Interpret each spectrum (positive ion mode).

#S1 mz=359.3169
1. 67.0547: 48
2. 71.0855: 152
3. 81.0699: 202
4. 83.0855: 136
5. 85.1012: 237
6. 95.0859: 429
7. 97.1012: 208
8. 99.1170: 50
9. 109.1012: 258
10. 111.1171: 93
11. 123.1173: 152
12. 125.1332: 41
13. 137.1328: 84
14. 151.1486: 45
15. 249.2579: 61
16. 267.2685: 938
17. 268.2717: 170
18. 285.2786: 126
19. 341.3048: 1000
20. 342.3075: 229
Tentative: MG 18:0 (C21H42O4, [M+H]+). Compound class: monoacylglycerol. Retention 16.2 min.
Fragment ions: 67.0547 C5H7+ | 71.0855 C5H11+ | 81.0699 C6H9+ | 83.0855 C6H11+ | 85.1012 C6H13+ | 95.0859 C7H11+ | 97.1012 C7H13+ | 99.1170 C7H15+ | 109.1012 C8H13+ | 111.1171 C8H15+ | 123.1173 C9H15+ | 125.1332 C9H17+ | 137.1328 C10H17+ | 151.1486 C11H19+ | 249.2579 C18H33+ | 267.2685 C18H35O+ | 285.2786 C18H37O2+ | 341.3048 C21H41O3+

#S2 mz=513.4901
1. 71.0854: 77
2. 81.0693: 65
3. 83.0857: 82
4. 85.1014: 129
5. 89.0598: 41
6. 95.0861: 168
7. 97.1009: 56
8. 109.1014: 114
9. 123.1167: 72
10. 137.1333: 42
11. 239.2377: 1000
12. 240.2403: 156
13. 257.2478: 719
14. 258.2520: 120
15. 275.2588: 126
The ion is C32H65O4+. Likely class: Fatty Acyls. Confidence 1.00. Retention 15.8 min.
Fragment ions: 71.0854 C5H11+ | 81.0693 C6H9+ | 83.0857 C6H11+ | 85.1014 C6H13+ | 95.0861 C7H11+ | 97.1009 C7H13+ | 109.1014 C8H13+ | 123.1167 C9H15+ | 137.1333 C10H17+ | 239.2377 C16H31O+ | 257.2478 C16H33O2+ | 275.2588 C16H35O3+

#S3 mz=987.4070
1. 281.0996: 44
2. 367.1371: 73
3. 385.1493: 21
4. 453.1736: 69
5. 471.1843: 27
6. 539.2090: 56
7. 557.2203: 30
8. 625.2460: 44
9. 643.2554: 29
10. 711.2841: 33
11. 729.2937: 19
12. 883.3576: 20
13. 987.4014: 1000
C44H68NaO23+; most likely C44H68O23 as [M+Na]+. No structure assigned. Likely class: Carboxylic acids and derivatives. Confidence 0.97. Retention 11.5 min.
Ranked candidates for C44H68O23 [M+Na]+: CC(O)CC(=O)OC(C)CC(=O)OC(C)CC(=O)OC(C)CC(=O)OC(C)CC(=O)OC(C)CC(=O)OC(C)CC(=O)OC(C)CC(=O)OC(C)CC(=O)OC(C)CC(=O)OC(C)CC(=O)O (in silico) 0.20 | other 0.80
Fragment ions: 281.0996 C12H18NaO6+ | 643.2554 C28H44NaO15+ | 987.4014 precursor

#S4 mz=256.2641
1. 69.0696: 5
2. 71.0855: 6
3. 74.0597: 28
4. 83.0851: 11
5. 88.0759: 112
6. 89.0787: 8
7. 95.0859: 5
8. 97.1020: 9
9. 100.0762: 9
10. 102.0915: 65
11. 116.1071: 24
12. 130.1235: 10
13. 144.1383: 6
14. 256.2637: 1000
Neutral formula C16H33NO ([M+H]+); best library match Palmitamide, SMILES CCCCCCCCCCCCCCCC(N)=O. Shorthand FA 16:0 amide. The spectrum does not place double bonds or branches. Compound class: Lipids and lipid-like molecules / Fatty Acyls. Retention 14.4 min.
Fragment ions: 69.0696 C5H9+ | 71.0855 C5H11+ | 74.0597 C3H8NO+ | 83.0851 C6H11+ | 88.0759 C4H10NO+ | 97.1020 C7H13+ | 100.0762 C5H10NO+ | 102.0915 C5H12NO+ | 116.1071 C6H14NO+ | 130.1235 C7H16NO+ | 144.1383 C8H18NO+ | 256.2637 precursor

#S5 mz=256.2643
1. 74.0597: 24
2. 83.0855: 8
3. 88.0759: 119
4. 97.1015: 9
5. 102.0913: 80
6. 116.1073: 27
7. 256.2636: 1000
Tentative: Palmitamide (C16H33NO, [M+H]+), CCCCCCCCCCCCCCCC(N)=O, or a close isomer. Lipid shorthand: FA 16:0 amide. Chain isomers are possible. Belongs to Lipids and lipid-like molecules > Fatty Acyls. Retention 14.4 min.
Fragment ions: 74.0597 C3H8NO+ | 83.0855 C6H11+ | 88.0759 C4H10NO+ | 97.1015 C7H13+ | 102.0913 C5H12NO+ | 116.1073 C6H14NO+ | 256.2636 precursor

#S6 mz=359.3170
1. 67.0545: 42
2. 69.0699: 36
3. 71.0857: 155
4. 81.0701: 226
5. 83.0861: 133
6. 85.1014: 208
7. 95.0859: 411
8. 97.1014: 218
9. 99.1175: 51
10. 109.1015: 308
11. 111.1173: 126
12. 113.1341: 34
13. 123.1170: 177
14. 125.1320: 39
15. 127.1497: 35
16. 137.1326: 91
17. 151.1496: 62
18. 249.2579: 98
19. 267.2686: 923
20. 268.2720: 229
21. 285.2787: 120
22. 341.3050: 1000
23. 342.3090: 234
[M+H]+ of C21H42O4. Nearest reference: MG 18:0; the fit is partial. Class: monoacylglycerol. Retention 16.1 min.
Fragment ions: 67.0545 C5H7+ | 69.0699 C5H9+ | 71.0857 C5H11+ | 81.0701 C6H9+ | 83.0861 C6H11+ | 85.1014 C6H13+ | 95.0859 C7H11+ | 97.1014 C7H13+ | 99.1175 C7H15+ | 109.1015 C8H13+ | 111.1173 C8H15+ | 123.1170 C9H15+ | 125.1320 C9H17+ | 137.1326 C10H17+ | 249.2579 C18H33+ | 267.2686 C18H35O+ | 285.2787 C18H37O2+ | 341.3050 C21H41O3+

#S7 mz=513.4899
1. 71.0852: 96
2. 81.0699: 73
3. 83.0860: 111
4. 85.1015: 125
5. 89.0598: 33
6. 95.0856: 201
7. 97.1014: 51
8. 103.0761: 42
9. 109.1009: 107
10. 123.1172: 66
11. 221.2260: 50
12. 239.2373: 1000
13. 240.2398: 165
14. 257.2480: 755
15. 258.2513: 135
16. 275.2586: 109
The ion is C32H65O4+. Likely class: Fatty Acyls. Confidence 1.00. Retention 15.8 min.
Fragment ions: 71.0852 C5H11+ | 81.0699 C6H9+ | 83.0860 C6H11+ | 85.1015 C6H13+ | 95.0856 C7H11+ | 97.1014 C7H13+ | 103.0761 C5H11O2+ | 109.1009 C8H13+ | 123.1172 C9H15+ | 221.2260 C16H29+ | 239.2373 C16H31O+ | 257.2480 C16H33O2+ | 275.2586 C16H35O3+

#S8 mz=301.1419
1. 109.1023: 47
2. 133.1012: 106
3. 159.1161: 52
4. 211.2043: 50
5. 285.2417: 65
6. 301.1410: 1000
The ion is C16H22NaO4+. Confidence 0.94. Retention 13.1 min.
Fragment ions: 109.1023 C8H13+ | 133.1012 C10H13+ | 159.1161 C12H15+ | 301.1410 precursor

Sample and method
Source: Burkholderia cenocepacia
Acquired on: impact II
Preparation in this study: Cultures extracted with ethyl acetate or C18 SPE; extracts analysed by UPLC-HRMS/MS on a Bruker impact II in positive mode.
Run details: medium: synthetic CF sputum medium (SCFM2); method: positive mode, impact II; strain: J2315; genotype: wild type
Title: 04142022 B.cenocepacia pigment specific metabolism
